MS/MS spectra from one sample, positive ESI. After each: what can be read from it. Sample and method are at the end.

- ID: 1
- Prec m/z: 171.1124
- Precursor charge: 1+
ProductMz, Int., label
67.0671, 1, 
72.0450, 8, C3H6NO+ (loss of C5H9NO)
75.0231, 1, 
83.0861, 3, C6H11+ (loss of C2H4N2O2)
89.0497, 1, 
89.0714, 17, C3H9N2O+ (loss of C5H6O)
97.0743, 1, 
108.0807, 2, C7H10N+ (loss of CH5NO2)
114.0915, 2, C6H12NO+ (loss of C2H3NO)
125.1074, 32, C7H13N2+ (loss of CH2O2)
126.0911, 5, C7H12NO+ (loss of CH3NO)
142.0865, 3, C7H12NO2+ (loss of CH3N)
153.1023, 1, 
154.0857, 5, C8H12NO2+ (loss of NH3)
171.1126, 100, C8H15N2O2+ precursor
ID: Ion formula C8H15N2O2+; adduct and structure open. (p = 0.99). Eluted at 19.8 min. Collision energy 35.
Ranked candidates for C8H14N2O2 [M+H]+: 1,5-diazecane-2,6-dione, O=C1CCCCNC(=O)CCN1, p=0.10; other, p=0.90

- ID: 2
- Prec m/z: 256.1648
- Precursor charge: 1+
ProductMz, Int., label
89.0603, 5, 
116.8822, 3, 
130.0556, 4, 
166.9738, 4, 
168.9918, 4, 
189.9685, 3, 
193.1334, 100, C11H17N2O+ (loss of CH5NO2)
194.1198, 4, 
212.0331, 11, 
212.1286, 10, C11H18NO3+ (loss of CH4N2)
221.1295, 10, C12H17N2O2+ (loss of H2O + NH3)
239.1389, 66, C12H19N2O3+ (loss of NH3)
ID: C12H22N3O3+; most likely C12H18N2O3 as [M+NH4]+. No structure assigned. (p = 0.94). Eluted at 19.9 min. Collision energy 35.

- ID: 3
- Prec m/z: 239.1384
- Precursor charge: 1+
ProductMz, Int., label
56.0503, 5, C3H6N+ (loss of C9H13NO3)
148.1126, 5, C10H14N+ (loss of C2H5NO3)
150.1272, 2, 
164.1070, 6, C10H14NO+ (loss of C2H5NO2)
165.1385, 17, C10H17N2+ (loss of C2H2O3)
166.1232, 6, C10H16NO+ (loss of C2H3NO2)
176.1068, 12, C11H14NO+ (loss of CH5NO2)
193.1333, 100, C11H17N2O+ (loss of CH2O2)
194.1189, 3, 
212.1279, 25, C11H18NO3+ (loss of HCN)
221.1278, 14, C12H17N2O2+ (loss of H2O)
239.1388, 31, C12H19N2O3+ precursor
ID: Ion formula C12H19N2O3+; adduct and structure open. Class: Carboxylic acids and derivatives. (p = 0.98). Eluted at 19.9 min. Collision energy 35.

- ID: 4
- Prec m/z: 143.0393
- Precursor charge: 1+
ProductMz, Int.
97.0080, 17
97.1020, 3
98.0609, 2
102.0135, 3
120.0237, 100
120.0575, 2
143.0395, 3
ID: Unassigned. Eluted at 20.0 min. Collision energy 35.

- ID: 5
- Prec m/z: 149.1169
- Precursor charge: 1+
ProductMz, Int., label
59.0499, 34, C3H7O+ (loss of C4H10O2)
63.9984, 8, 
65.0387, 8, C5H5+ (loss of C2H12O3)
73.0654, 100, C4H9O+ (loss of C3H8O2)
119.0723, 10, 
121.0287, 12, 
ID: C7H17O3+; most likely C7H16O3 as [M+H]+. No structure assigned. Class: Organooxygen compounds. (p = 0.97). Eluted at 20.2 min. Collision energy 35.
Ranked candidates for C7H16O3 [M+H]+: 1-(1-methoxypropan-2-yloxy)propan-2-ol, COCC(C)OCC(C)O, p=0.21; 2-(2-methoxypropoxy)propan-1-ol, COC(C)COC(C)CO, p=0.03; other, p=0.76

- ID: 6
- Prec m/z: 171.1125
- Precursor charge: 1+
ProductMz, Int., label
56.0836, 1, 
69.0706, 1, 
72.0450, 10, C3H6NO+ (loss of C5H9NO)
83.0860, 3, C6H11+ (loss of C2H4N2O2)
89.0714, 13, C3H9N2O+ (loss of C5H6O)
108.0809, 2, C7H10N+ (loss of CH5NO2)
111.0811, 1, 
112.0704, 1, 
114.0914, 3, C6H12NO+ (loss of C2H3NO)
125.1073, 32, C7H13N2+ (loss of CH2O2)
126.0914, 4, C7H12NO+ (loss of CH3NO)
142.0861, 2, C7H12NO2+ (loss of CH3N)
153.1014, 2, C8H13N2O+ (loss of H2O)
154.0860, 4, C8H12NO2+ (loss of NH3)
171.1126, 100, C8H15N2O2+ precursor
ID: Ion formula C8H15N2O2+; adduct and structure open. (p = 0.99). Eluted at 20.2 min. Collision energy 35.
Ranked candidates for C8H14N2O2 [M+H]+: 1,5-diazecane-2,6-dione, O=C1CCCCNC(=O)CCN1, p=0.10; other, p=0.90

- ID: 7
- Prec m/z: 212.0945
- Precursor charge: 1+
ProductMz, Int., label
58.0660, 1, C3H8N+ (loss of C4H10O4S)
72.0814, 2, C4H10N+ (loss of C3H8O4S)
90.0918, 7, C4H12NO+ (loss of C3H6O3S)
123.0111, 5, C3H7O3S+ (loss of C4H11NO)
168.0687, 4, C5H14NO3S+ (loss of C2H4O)
212.0948, 100, C7H18NO4S+ precursor
ID: Ion formula C7H18NO4S+; adduct and structure open. Class: Organic sulfonic acids and derivatives. (p = 1.00). Eluted at 20.4 min. Collision energy 35.
Ranked candidates for C7H17NO4S [M+H]+: C[N+](C)(CCO)CCCS(=O)(=O)[O-], p=0.30; other, p=0.70

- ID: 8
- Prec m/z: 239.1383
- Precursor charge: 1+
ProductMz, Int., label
56.0503, 5, C3H6N+ (loss of C9H13NO3)
148.1125, 6, C10H14N+ (loss of C2H5NO3)
164.1073, 7, C10H14NO+ (loss of C2H5NO2)
165.1384, 14, C10H17N2+ (loss of C2H2O3)
166.1228, 7, C10H16NO+ (loss of C2H3NO2)
176.1069, 13, C11H14NO+ (loss of CH5NO2)
193.1334, 100, C11H17N2O+ (loss of CH2O2)
194.0852, 3, 
194.1182, 4, 
212.1282, 22, C11H18NO3+ (loss of HCN)
221.1280, 13, C12H17N2O2+ (loss of H2O)
239.1389, 34, C12H19N2O3+ precursor
ID: Ion formula C12H19N2O3+; adduct and structure open. Class: Carboxylic acids and derivatives. (p = 0.98). Eluted at 20.4 min. Collision energy 35.
Ranked candidates for C12H18N2O3 [M+H]+: O=C(O)C1C2CNCC(C2)C2CCCC(=O)N21, p=0.04; 2-amino-6-(2-formyl-5-methylpyrrol-1-yl)hexanoic acid, Cc1ccc(C=O)n1CCCCC(N)C(=O)O (in silico), p=0.04; O=C(O)C1CC2(CN1)CC1(CCCC1)NC2=O, p=0.03; other, p=0.89

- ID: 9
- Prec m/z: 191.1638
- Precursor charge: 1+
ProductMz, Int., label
57.0707, 16, C4H9+ (loss of C6H14O3)
59.0498, 100, C3H7O+ (loss of C7H16O2)
89.8685, 9, 
117.0753, 10, 
174.0014, 11, 
ID: C10H23O3+; most likely C10H22O3 as [M+H]+. No structure assigned. Class: Organooxygen compounds. (p = 0.98). Eluted at 20.5 min. Collision energy 35.

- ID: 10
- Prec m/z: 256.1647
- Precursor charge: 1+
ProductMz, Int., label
89.0600, 5, 
141.0085, 3, 
142.9366, 3, 
165.1384, 6, C10H17N2+ (loss of C2H5NO3)
193.1334, 100, C11H17N2O+ (loss of CH5NO2)
212.0328, 6, 
212.1284, 8, C11H18NO3+ (loss of CH4N2)
221.1285, 13, C12H17N2O2+ (loss of H2O + NH3)
239.1387, 60, C12H19N2O3+ (loss of NH3)
ID: C12H22N3O3+; most likely C12H18N2O3 as [M+NH4]+. No structure assigned. (p = 0.94). Eluted at 20.5 min. Collision energy 35.

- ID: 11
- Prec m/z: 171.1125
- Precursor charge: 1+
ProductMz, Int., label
69.0128, 1, 
72.0450, 7, C3H6NO+ (loss of C5H9NO)
83.0860, 3, C6H11+ (loss of C2H4N2O2)
89.0715, 14, C3H9N2O+ (loss of C5H6O)
93.0699, 1, 
97.0652, 1, 
108.0808, 2, C7H10N+ (loss of CH5NO2)
114.0914, 3, C6H12NO+ (loss of C2H3NO)
125.1073, 33, C7H13N2+ (loss of CH2O2)
126.0914, 4, C7H12NO+ (loss of CH3NO)
142.0860, 3, C7H12NO2+ (loss of CH3N)
153.1020, 2, C8H13N2O+ (loss of H2O)
153.8733, 1, 
154.0860, 5, C8H12NO2+ (loss of NH3)
171.1126, 100, C8H15N2O2+ precursor
ID: Ion formula C8H15N2O2+; adduct and structure open. (p = 0.99). Eluted at 20.6 min. Collision energy 35.
Ranked candidates for C8H14N2O2 [M+H]+: 1,5-diazecane-2,6-dione, O=C1CCCCNC(=O)CCN1, p=0.10; other, p=0.90

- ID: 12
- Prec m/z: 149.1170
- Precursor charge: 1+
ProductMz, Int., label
59.0500, 33, C3H7O+ (loss of C4H10O2)
73.0653, 100, C4H9O+ (loss of C3H8O2)
117.0435, 6, 
ID: Ion formula C7H17O3+; adduct and structure open. (p = 0.98). Eluted at 20.7 min. Collision energy 35.

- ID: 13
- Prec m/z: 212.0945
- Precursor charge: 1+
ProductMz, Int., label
58.0659, 1, C3H8N+ (loss of C4H10O4S)
72.0814, 2, C4H10N+ (loss of C3H8O4S)
90.0917, 7, C4H12NO+ (loss of C3H6O3S)
123.0111, 5, C3H7O3S+ (loss of C4H11NO)
168.0685, 3, C5H14NO3S+ (loss of C2H4O)
212.0947, 100, C7H18NO4S+ precursor
ID: Ion formula C7H18NO4S+; adduct and structure open. (p = 1.00). Eluted at 20.8 min. Collision energy 35.

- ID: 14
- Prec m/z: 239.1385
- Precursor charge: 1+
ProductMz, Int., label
56.0502, 3, 
148.1122, 5, C10H14N+ (loss of C2H5NO3)
164.1076, 7, C10H14NO+ (loss of C2H5NO2)
165.1268, 2, 
165.1385, 11, C10H17N2+ (loss of C2H2O3)
166.1224, 7, C10H16NO+ (loss of C2H3NO2)
176.1068, 10, C11H14NO+ (loss of CH5NO2)
193.1334, 100, C11H17N2O+ (loss of CH2O2)
194.1184, 4, C11H16NO2+ (loss of CH3NO)
212.1281, 21, C11H18NO3+ (loss of HCN)
221.1278, 11, C12H17N2O2+ (loss of H2O)
239.1388, 31, C12H19N2O3+ precursor
ID: Ion formula C12H19N2O3+; adduct and structure open. Class: Carboxylic acids and derivatives. (p = 0.98). Eluted at 20.8 min. Collision energy 35.
Ranked candidates for C12H18N2O3 [M+H]+: O=C(O)C1C2CNCC(C2)C2CCCC(=O)N21, p=0.04; 2-amino-6-(2-formyl-5-methylpyrrol-1-yl)hexanoic acid, Cc1ccc(C=O)n1CCCCC(N)C(=O)O (in silico), p=0.04; O=C(O)C1CC2(CN1)CC1(CCCC1)NC2=O, p=0.03; other, p=0.89

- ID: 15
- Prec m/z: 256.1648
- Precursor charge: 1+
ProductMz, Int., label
89.0604, 6, 
128.1718, 3, 
165.1390, 5, C10H17N2+ (loss of C2H5NO3)
176.1071, 4, 
193.1333, 100, C11H17N2O+ (loss of CH5NO2)
212.0339, 9, 
212.1285, 7, C11H18NO3+ (loss of CH4N2)
221.1287, 8, C12H17N2O2+ (loss of H2O + NH3)
239.1387, 68, C12H19N2O3+ (loss of NH3)
ID: C12H22N3O3+; most likely C12H18N2O3 as [M+NH4]+. No structure assigned. (p = 0.94). Eluted at 20.9 min. Collision energy 35.

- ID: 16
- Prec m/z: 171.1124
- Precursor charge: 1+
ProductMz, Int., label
72.0450, 8, C3H6NO+ (loss of C5H9NO)
83.0859, 2, C6H11+ (loss of C2H4N2O2)
89.0714, 16, C3H9N2O+ (loss of C5H6O)
90.0165, 1, 
108.0808, 2, C7H10N+ (loss of CH5NO2)
113.0866, 1, 
114.0913, 3, C6H12NO+ (loss of C2H3NO)
125.1073, 34, C7H13N2+ (loss of CH2O2)
126.0912, 4, C7H12NO+ (loss of CH3NO)
142.0861, 3, C7H12NO2+ (loss of CH3N)
153.1016, 2, C8H13N2O+ (loss of H2O)
154.0860, 4, C8H12NO2+ (loss of NH3)
171.1125, 100, C8H15N2O2+ precursor
ID: Ion formula C8H15N2O2+; adduct and structure open. (p = 0.99). Eluted at 21.1 min. Collision energy 35.
Ranked candidates for C8H14N2O2 [M+H]+: 1,5-diazecane-2,6-dione, O=C1CCCCNC(=O)CCN1, p=0.10; other, p=0.90

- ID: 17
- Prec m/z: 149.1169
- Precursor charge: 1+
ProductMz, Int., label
59.0501, 36, C3H7O+ (loss of C4H10O2)
73.0654, 100, C4H9O+ (loss of C3H8O2)
111.1248, 9, 
121.0292, 12, 
131.0494, 10, 
ID: C7H17O3+; most likely C7H16O3 as [M+H]+. No structure assigned. Class: Organooxygen compounds. (p = 0.98). Eluted at 21.1 min. Collision energy 35.
Ranked candidates for C7H16O3 [M+H]+: 1-(1-methoxypropan-2-yloxy)propan-2-ol, COCC(C)OCC(C)O, p=0.21; 2-(2-methoxypropoxy)propan-1-ol, COC(C)COC(C)CO, p=0.03; other, p=0.76

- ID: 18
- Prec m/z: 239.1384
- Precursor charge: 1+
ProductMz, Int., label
56.0502, 5, C3H6N+ (loss of C9H13NO3)
110.0603, 2, 
148.1121, 7, C10H14N+ (loss of C2H5NO3)
164.1074, 7, C10H14NO+ (loss of C2H5NO2)
165.1383, 12, C10H17N2+ (loss of C2H2O3)
166.1228, 4, 
176.1062, 12, C11H14NO+ (loss of CH5NO2)
193.1335, 100, C11H17N2O+ (loss of CH2O2)
194.1189, 4, 
212.1278, 23, C11H18NO3+ (loss of HCN)
221.1280, 14, C12H17N2O2+ (loss of H2O)
239.1389, 32, C12H19N2O3+ precursor
ID: Ion formula C12H19N2O3+; adduct and structure open. Class: Carboxylic acids and derivatives. (p = 0.98). Eluted at 21.2 min. Collision energy 35.
Ranked candidates for C12H18N2O3 [M+H]+: O=C(O)C1C2CNCC(C2)C2CCCC(=O)N21, p=0.04; 2-amino-6-(2-formyl-5-methylpyrrol-1-yl)hexanoic acid, Cc1ccc(C=O)n1CCCCC(N)C(=O)O (in silico), p=0.04; O=C(O)C1CC2(CN1)CC1(CCCC1)NC2=O, p=0.03; other, p=0.89

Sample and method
Source: Mus musculus
Instrument: Thermo Q Exactive Orbitrap
Study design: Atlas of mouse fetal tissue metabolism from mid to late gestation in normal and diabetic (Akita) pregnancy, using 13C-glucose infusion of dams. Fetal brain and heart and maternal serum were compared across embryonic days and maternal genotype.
Health: normal pregnancy (euglycemic)
Time: embryonic day 12
Material: maternal serum
Treatment: 13C-glucose infusion of dam for 3 hours
Genotype: wild type dam
Project: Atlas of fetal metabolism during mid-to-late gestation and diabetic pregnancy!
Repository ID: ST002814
